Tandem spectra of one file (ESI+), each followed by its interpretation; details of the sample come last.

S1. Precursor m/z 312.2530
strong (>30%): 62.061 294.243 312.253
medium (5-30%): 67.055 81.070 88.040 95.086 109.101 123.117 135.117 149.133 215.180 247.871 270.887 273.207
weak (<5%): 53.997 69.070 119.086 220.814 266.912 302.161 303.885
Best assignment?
Ion formula C18H34NO3+; adduct and structure open. (p = 0.99). It comes off at 599 s.
Peak formulas, by exact mass: m/z 62.061 C2H8NO+; m/z 67.055 C5H7+; m/z 69.070 C5H9+; m/z 81.070 C6H9+; m/z 88.040 C3H6NO2+; m/z 95.086 C7H11+; m/z 109.101 C8H13+; m/z 119.086 C9H11+; m/z 123.117 C9H15+; m/z 135.117 C10H15+; m/z 149.133 C11H17+; m/z 215.180 C16H23+ (C2H11NO3 lost); m/z 294.243 C18H32NO2+ (H2O lost); m/z 312.253 C18H34NO3+ (precursor)

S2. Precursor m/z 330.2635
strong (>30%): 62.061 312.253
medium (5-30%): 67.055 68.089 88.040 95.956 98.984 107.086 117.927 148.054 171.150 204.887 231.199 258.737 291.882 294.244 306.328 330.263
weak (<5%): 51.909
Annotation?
C18H36NO4+; most likely C18H35NO4 as [M+H]+. No structure assigned. (p = 0.94). It comes off at 599 s.
Peak formulas, by exact mass: m/z 62.061 C2H8NO+; m/z 67.055 C5H7+; m/z 88.040 C3H6NO2+; m/z 107.086 C8H11+; m/z 294.244 C18H32NO2+ (2 H2O lost); m/z 312.253 C18H34NO3+ (H2O lost); m/z 330.263 C18H36NO4+ (precursor)
Candidates for C18H35NO4 [M+H]+, with the chance of each: O=C(O)CCCCCCCCCCCCCCC(=O)NCCO (in silico) (0.14); something else (0.86)

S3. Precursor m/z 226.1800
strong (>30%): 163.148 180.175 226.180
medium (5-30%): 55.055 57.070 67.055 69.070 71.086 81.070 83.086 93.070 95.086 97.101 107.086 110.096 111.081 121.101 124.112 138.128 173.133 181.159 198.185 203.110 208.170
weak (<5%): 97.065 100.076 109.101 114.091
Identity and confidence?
Ion formula C13H24NO2+; adduct and structure open. (p = 1.00). It comes off at 600 s.
Peak formulas, by exact mass: m/z 55.055 C4H7+; m/z 57.070 C4H9+; m/z 67.055 C5H7+; m/z 69.070 C5H9+; m/z 71.086 C5H11+; m/z 81.070 C6H9+; m/z 83.086 C6H11+; m/z 93.070 C7H9+; m/z 95.086 C7H11+; m/z 97.065 C6H9O+; m/z 97.101 C7H13+; m/z 100.076 C5H10NO+; m/z 107.086 C8H11+; m/z 109.101 C8H13+; m/z 110.096 C7H12N+; m/z 111.081 C7H11O+; m/z 114.091 C6H12NO+; m/z 121.101 C9H13+; m/z 124.112 C8H14N+; m/z 138.128 C9H16N+ (C4H8O2 lost); m/z 163.148 C12H19+ (CH5NO2 lost); m/z 173.133 C13H17+ (2 H2O + NH3 lost); m/z 180.175 C12H22N+ (CH2O2 lost); m/z 181.159 C12H21O+ (CH3NO lost); m/z 198.185 C12H24NO+ (CO lost); m/z 208.170 C13H22NO+ (H2O lost); m/z 226.180 C13H24NO2+ (precursor)
Candidates, with the chance of each: 13-amino-13-oxotridecanoic acid, NC(=O)CCCCCCCCCCCC(=O)O as [M+H-H2O]+ (in silico) (0.09); azacyclotetradecane-2,14-dione, O=C1CCCCCCCCCCCC(=O)N1 as [M+H]+ (0.03); 12-(methylamino)-12-oxododecanoic acid, CNC(=O)CCCCCCCCCCC(=O)O as [M+H-H2O]+ (0.03); something else (0.85)

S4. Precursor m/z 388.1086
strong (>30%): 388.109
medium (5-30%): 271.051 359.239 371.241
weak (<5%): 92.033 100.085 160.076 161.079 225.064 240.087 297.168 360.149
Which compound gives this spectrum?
Not annotated. It comes off at 602 s.

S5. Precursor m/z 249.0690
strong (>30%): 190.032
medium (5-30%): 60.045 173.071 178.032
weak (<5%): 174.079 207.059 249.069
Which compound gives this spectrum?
C12H13N2O2S+; most likely C12H12N2O2S as [M+H]+. No structure assigned. (p = 0.73). It comes off at 603 s.
Peak formulas, by exact mass: m/z 60.045 C2H6NO+; m/z 173.071 C10H9N2O+ (C2H4OS lost); m/z 178.032 C9H8NOS+ (C3H5NO lost); m/z 190.032 C10H8NOS+ (C2H5NO lost); m/z 207.059 C10H11N2OS+ (C2H2O lost); m/z 249.069 C12H13N2O2S+ (precursor)

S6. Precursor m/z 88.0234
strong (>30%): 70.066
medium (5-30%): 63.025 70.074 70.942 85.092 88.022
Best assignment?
Unknown. It comes off at 609 s.

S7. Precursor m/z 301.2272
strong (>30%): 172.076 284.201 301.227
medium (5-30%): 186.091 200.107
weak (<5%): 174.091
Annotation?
Ion formula C19H29N2O+; adduct and structure open. (p = 0.99). It comes off at 609 s.
Peak formulas, by exact mass: m/z 172.076 C11H10NO+; m/z 174.091 C11H12NO+; m/z 186.091 C12H12NO+; m/z 200.107 C13H14NO+; m/z 284.201 C19H26NO+ (NH3 lost); m/z 301.227 C19H29N2O+ (precursor)

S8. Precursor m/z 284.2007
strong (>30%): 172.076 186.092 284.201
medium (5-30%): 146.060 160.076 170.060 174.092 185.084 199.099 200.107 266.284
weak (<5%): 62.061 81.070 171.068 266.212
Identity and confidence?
Ion formula C19H26NO+; adduct and structure open. (p = 0.99) May be an in-source fragment of S7. It comes off at 609 s.
Peak formulas, by exact mass: m/z 62.061 C2H8NO+; m/z 146.060 C9H8NO+; m/z 160.076 C10H10NO+; m/z 170.060 C11H8NO+; m/z 172.076 C11H10NO+; m/z 174.092 C11H12NO+; m/z 186.092 C12H12NO+ (C7H14 lost); m/z 200.107 C13H14NO+ (C6H12 lost); m/z 284.201 C19H26NO+ (precursor)

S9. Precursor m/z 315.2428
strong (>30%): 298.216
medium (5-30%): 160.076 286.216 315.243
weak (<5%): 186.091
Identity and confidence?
Ion formula C20H31N2O+; adduct and structure open. (p = 0.99). It comes off at 612 s.
Peak formulas, by exact mass: m/z 160.076 C10H10NO+; m/z 286.216 C19H28NO+ (CH3N lost); m/z 298.216 C20H28NO+ (NH3 lost); m/z 315.243 C20H31N2O+ (precursor)

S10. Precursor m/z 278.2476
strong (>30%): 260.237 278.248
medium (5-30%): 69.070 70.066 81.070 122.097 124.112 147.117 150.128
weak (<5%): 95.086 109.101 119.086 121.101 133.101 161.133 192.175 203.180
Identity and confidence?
Ion formula C18H32NO+; adduct and structure open. (p = 1.00). It comes off at 613 s.
Peak formulas, by exact mass: m/z 69.070 C5H9+; m/z 70.066 C4H8N+; m/z 81.070 C6H9+; m/z 95.086 C7H11+; m/z 109.101 C8H13+; m/z 119.086 C9H11+; m/z 122.097 C8H12N+; m/z 124.112 C8H14N+; m/z 147.117 C11H15+; m/z 150.128 C10H16N+; m/z 161.133 C12H17+; m/z 192.175 C13H22N+ (C5H10O lost); m/z 260.237 C18H30N+ (H2O lost); m/z 278.248 C18H32NO+ (precursor)

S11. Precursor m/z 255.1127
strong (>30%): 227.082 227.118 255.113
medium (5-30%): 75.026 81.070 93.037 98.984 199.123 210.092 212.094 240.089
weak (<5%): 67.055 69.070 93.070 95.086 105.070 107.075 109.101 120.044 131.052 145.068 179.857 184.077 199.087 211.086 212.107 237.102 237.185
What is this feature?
C15H15N2O2+; most likely C15H14N2O2 as [M+H]+. No structure assigned. (p = 0.87). It comes off at 615 s.
Peak formulas, by exact mass: m/z 67.055 C5H7+; m/z 69.070 C5H9+; m/z 81.070 C6H9+; m/z 93.070 C7H9+; m/z 95.086 C7H11+; m/z 105.070 C8H9+; m/z 184.077 C12H10NO+ (C3H5NO lost); m/z 199.087 C12H11N2O+ (C3H4O lost); m/z 199.123 C13H15N2+ (C2O2 lost); m/z 210.092 C14H12NO+ (CH3NO lost); m/z 211.086 C13H11N2O+ (C2H4O lost); m/z 212.094 C13H12N2O+•; m/z 212.107 C14H14NO+ (HNCO lost); m/z 227.082 C13H11N2O2+ (C2H4 lost); m/z 227.118 C14H15N2O+ (CO lost); m/z 237.102 C15H13N2O+ (H2O lost); m/z 240.089 C14H12N2O2+•; m/z 255.113 C15H15N2O2+ (precursor)

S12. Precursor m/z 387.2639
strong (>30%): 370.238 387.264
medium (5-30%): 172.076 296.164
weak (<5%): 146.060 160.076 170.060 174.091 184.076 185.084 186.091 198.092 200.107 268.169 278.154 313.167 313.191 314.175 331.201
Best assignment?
C23H35N2O3+; most likely C23H34N2O3 as [M+H]+. No structure assigned. (p = 0.82). It comes off at 622 s.
Peak formulas, by exact mass: m/z 146.060 C9H8NO+; m/z 160.076 C10H10NO+; m/z 172.076 C11H10NO+; m/z 174.091 C11H12NO+; m/z 184.076 C12H10NO+; m/z 186.091 C12H12NO+; m/z 198.092 C13H12NO+; m/z 200.107 C13H14NO+; m/z 268.169 C18H22NO+; m/z 313.191 C19H25N2O2+ (C4H10O lost); m/z 314.175 C19H24NO3+ (C4H11N lost); m/z 370.238 C23H32NO3+ (NH3 lost); m/z 387.264 C23H35N2O3+ (precursor)

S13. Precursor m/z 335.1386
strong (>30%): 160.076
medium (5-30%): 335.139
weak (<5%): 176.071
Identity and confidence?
C20H19N2O3+; most likely C20H18N2O3 as [M+H]+. No structure assigned. (p = 0.90). It comes off at 625 s.
Peak formulas, by exact mass: m/z 160.076 C10H10NO+; m/z 335.139 C20H19N2O3+ (precursor)

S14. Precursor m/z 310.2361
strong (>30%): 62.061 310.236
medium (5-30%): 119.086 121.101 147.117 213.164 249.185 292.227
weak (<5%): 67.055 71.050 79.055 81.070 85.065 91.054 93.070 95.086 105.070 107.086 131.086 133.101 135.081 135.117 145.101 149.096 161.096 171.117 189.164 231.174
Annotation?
No confident match or formula. It comes off at 627 s.

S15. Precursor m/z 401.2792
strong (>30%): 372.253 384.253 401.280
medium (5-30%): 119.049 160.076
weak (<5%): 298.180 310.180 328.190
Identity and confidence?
Ion formula C24H37N2O3+; adduct and structure open. (p = 0.98). It comes off at 629 s.
Peak formulas, by exact mass: m/z 119.049 C8H7O+; m/z 160.076 C10H10NO+; m/z 298.180 C19H24NO2+; m/z 372.253 C23H34NO3+ (CH3N lost); m/z 384.253 C24H34NO3+ (NH3 lost); m/z 401.280 C24H37N2O3+ (precursor)

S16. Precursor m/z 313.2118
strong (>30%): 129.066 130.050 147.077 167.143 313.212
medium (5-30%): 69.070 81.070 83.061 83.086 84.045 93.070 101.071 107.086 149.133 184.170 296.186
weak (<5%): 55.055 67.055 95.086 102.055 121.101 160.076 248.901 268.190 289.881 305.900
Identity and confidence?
Ion formula C16H29N2O4+; adduct and structure open. (p = 1.00). It comes off at 632 s.
Peak formulas, by exact mass: m/z 69.070 C5H9+; m/z 81.070 C6H9+; m/z 83.061 C4H7N2+; m/z 83.086 C6H11+; m/z 84.045 C4H6NO+; m/z 93.070 C7H9+; m/z 95.086 C7H11+; m/z 101.071 C4H9N2O+; m/z 107.086 C8H11+; m/z 129.066 C5H9N2O2+; m/z 130.050 C5H8NO3+; m/z 147.077 C5H11N2O3+; m/z 149.133 C11H17+; m/z 167.143 C11H19O+; m/z 184.170 C11H22NO+; m/z 268.190 C15H26NO3+ (CH3NO lost); m/z 296.186 C16H26NO4+ (NH3 lost); m/z 313.212 C16H29N2O4+ (precursor)

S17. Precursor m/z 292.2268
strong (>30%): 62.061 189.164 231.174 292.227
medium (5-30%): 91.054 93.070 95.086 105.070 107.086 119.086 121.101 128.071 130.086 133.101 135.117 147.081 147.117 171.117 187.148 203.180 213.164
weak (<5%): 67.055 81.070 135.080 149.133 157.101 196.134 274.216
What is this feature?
Lipid: NAE 16:4 (C18H29NO2, [M+H]+). It comes off at 636 s.
Peak formulas, by exact mass: m/z 62.061 C2H8NO+; m/z 67.055 C5H7+; m/z 81.070 C6H9+; m/z 91.054 C7H7+; m/z 93.070 C7H9+; m/z 95.086 C7H11+; m/z 105.070 C8H9+; m/z 107.086 C8H11+; m/z 119.086 C9H11+; m/z 121.101 C9H13+; m/z 128.071 C6H10NO2+; m/z 130.086 C6H12NO2+; m/z 133.101 C10H13+; m/z 135.080 C9H11O+; m/z 135.117 C10H15+; m/z 147.081 C10H11O+; m/z 147.117 C11H15+; m/z 149.133 C11H17+; m/z 157.101 C12H13+; m/z 187.148 C14H19+; m/z 189.164 C14H21+; m/z 196.134 C11H18NO2+ (C7H12 lost); m/z 203.180 C15H23+ (C3H7NO2 lost); m/z 213.164 C16H21+ (C2H9NO2 lost); m/z 231.174 C16H23O+ (C2H7NO lost); m/z 274.216 C18H28NO+ (H2O lost); m/z 292.227 C18H30NO2+ (precursor)

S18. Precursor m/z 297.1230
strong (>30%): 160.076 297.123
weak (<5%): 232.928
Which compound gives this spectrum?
Ion formula C17H17N2O3+; adduct and structure open. (p = 0.98). It comes off at 641 s.
Peak formulas, by exact mass: m/z 160.076 C10H10NO+; m/z 297.123 C17H17N2O3+ (precursor)

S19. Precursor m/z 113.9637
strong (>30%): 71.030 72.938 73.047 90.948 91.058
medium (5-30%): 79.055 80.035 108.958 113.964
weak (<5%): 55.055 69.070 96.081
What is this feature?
Unknown. It comes off at 644 s.

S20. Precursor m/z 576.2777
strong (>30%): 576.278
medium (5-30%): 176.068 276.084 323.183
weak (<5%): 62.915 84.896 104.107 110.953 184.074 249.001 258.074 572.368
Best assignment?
C28H43NNaO10+; most likely C28H43NO10 as [M+Na]+. No structure assigned. (p = 0.93). It comes off at 645 s.
Peak formulas, by exact mass: m/z 104.107 C5H14NO+; m/z 176.068 C8H11NNaO2+; m/z 184.074 C10H11NNaO+; m/z 249.001 C9H6NaO7+; m/z 258.074 C12H13NNaO4+; m/z 276.084 C12H15NNaO5+; m/z 323.183 C16H28NaO5+; m/z 576.278 C28H43NNaO10+ (precursor)

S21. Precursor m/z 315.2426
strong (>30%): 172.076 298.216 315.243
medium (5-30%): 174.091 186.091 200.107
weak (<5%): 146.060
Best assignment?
Ion formula C20H31N2O+; adduct and structure open. (p = 0.99). It comes off at 646 s.
Peak formulas, by exact mass: m/z 172.076 C11H10NO+; m/z 174.091 C11H12NO+; m/z 186.091 C12H12NO+; m/z 200.107 C13H14NO+; m/z 298.216 C20H28NO+ (NH3 lost); m/z 315.243 C20H31N2O+ (precursor)

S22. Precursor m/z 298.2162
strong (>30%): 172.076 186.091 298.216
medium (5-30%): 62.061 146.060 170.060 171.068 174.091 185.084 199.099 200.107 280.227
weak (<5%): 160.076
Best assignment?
Ion formula C20H28NO+; adduct and structure open. (p = 0.99) Co-elutes with S21, which gives this ion as a fragment: possibly formed in the source. It comes off at 647 s.
Peak formulas, by exact mass: m/z 62.061 C2H8NO+; m/z 146.060 C9H8NO+; m/z 160.076 C10H10NO+; m/z 170.060 C11H8NO+; m/z 172.076 C11H10NO+; m/z 174.091 C11H12NO+; m/z 186.091 C12H12NO+; m/z 200.107 C13H14NO+ (C7H14 lost); m/z 298.216 C20H28NO+ (precursor)

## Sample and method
Organism: Caenorhabditis elegans
MS platform: Q Exactive HF
Preparation in this study: Lyophilized worm pellets or media extracted with methanol, dried, resuspended in methanol. Hypersil GOLD C18 UHPLC, water-acetonitrile with formic acid, Q Exactive HF, ESI positive, MS2 top10.
Sample: strain: N2 (wild type); method: positive mode, MS2 top10; material: worm body (endo-metabolome); genotype: wild type
Study: Serotonin biosynthesis and metabolism in C. elegans
